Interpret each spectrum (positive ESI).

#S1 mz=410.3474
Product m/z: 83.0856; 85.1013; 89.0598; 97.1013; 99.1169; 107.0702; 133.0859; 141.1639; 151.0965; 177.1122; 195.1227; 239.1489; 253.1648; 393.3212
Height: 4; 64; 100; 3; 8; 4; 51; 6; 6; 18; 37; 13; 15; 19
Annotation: C21H48NO6+; most likely C21H44O6 as [M+NH4]+. No structure assigned. Class: Organooxygen compounds. It comes off at 10.7 min.
Annotated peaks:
  m/z 85.1013 C6H13+
  m/z 99.1169 C7H15+
  m/z 141.1639 C10H21+
  m/z 151.0965 C6H15O4+
  m/z 195.1227 C8H19O5+
  m/z 239.1489 C10H23O6+
  m/z 253.1648 C11H25O6+
  m/z 393.3212 C21H45O6+ loss of NH3
Ranked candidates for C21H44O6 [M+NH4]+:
  2-[2-[2-[2-(2-undecoxyethoxy)ethoxy]ethoxy]ethoxy]ethanol, CCCCCCCCCCCOCCOCCOCCOCCOCCO (0.11)
  CCCCCCCCCCOCC(C)OCCOCCOCCOCCO (in silico) (0.06)
  CCCCCCCCCCOCCCOCCOCCOCCOCCO (in silico) (0.05)
  none of these (0.78)

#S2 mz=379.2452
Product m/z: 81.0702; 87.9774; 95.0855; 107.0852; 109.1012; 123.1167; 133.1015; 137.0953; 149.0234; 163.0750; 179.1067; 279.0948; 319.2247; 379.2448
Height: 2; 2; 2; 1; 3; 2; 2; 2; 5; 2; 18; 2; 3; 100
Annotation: The ion is C20H36NaO5+. Another ion of the same compound would help confirm this. It comes off at 10.7 min.
Annotated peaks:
  m/z 81.0702 C6H9+
  m/z 95.0855 C7H11+
  m/z 107.0852 C8H11+
  m/z 109.1012 C8H13+
  m/z 123.1167 C9H15+
  m/z 133.1015 C10H13+
  m/z 137.0953 C9H13O+
  m/z 163.0750 C10H11O2+
  m/z 179.1067 C11H15O2+
  m/z 319.2247 C18H32NaO3+ loss of C2H4O2
  m/z 379.2448 C20H36NaO5+ precursor

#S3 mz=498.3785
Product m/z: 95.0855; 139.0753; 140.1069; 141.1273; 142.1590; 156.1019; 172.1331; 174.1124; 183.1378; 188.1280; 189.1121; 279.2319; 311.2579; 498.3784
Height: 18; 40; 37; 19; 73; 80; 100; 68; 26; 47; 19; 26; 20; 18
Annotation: The ion is C28H52NO6+. Class: Fatty Acyls. It comes off at 10.8 min.
Annotated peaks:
  m/z 95.0855 C7H11+
  m/z 139.0753 C8H11O2+
  m/z 140.1069 C8H14NO+
  m/z 141.1273 C9H17O+
  m/z 142.1590 C9H20N+
  m/z 156.1019 C8H14NO2+
  m/z 172.1331 C9H18NO2+
  m/z 174.1124 C8H16NO3+
  m/z 183.1378 C11H19O2+
  m/z 188.1280 C9H18NO3+
  m/z 189.1121 C9H17O4+
  m/z 279.2319 C18H31O2+
  m/z 311.2579 C19H35O3+
  m/z 498.3784 C28H52NO6+ precursor

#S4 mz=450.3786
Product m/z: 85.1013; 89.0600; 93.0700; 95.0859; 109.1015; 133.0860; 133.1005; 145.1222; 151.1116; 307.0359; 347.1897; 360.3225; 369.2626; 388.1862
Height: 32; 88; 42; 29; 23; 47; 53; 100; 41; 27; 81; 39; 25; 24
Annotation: The ion is C24H52NO6+. Another ion of the same compound would help confirm this. It comes off at 10.9 min.
Annotated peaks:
  m/z 85.1013 C6H13+
  m/z 93.0700 C7H9+
  m/z 95.0859 C7H11+
  m/z 109.1015 C8H13+
  m/z 133.1005 C10H13+
  m/z 145.1222 C8H17O2+
  m/z 151.1116 C10H15O+

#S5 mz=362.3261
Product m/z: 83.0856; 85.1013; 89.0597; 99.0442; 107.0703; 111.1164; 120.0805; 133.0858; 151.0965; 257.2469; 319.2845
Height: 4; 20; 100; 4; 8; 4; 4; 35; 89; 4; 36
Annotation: The ion is C20H44NO4+. Class: Organooxygen compounds. It comes off at 11.0 min.
Annotated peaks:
  m/z 85.1013 C6H13+
  m/z 107.0703 C4H11O3+
  m/z 111.1164 C8H15+
  m/z 151.0965 C6H15O4+
  m/z 257.2469 C16H33O2+
  m/z 319.2845 C18H39O4+ loss of C2H5N

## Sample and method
Source given for the study: environmental samples
MS platform: Q Exactive
Preparation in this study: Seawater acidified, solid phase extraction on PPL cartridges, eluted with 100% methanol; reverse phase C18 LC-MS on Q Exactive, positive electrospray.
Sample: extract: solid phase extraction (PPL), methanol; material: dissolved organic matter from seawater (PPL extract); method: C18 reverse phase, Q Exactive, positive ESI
Project: Lab ETNP 2017 and 2018
Keywords: DOM, marine metabolomes
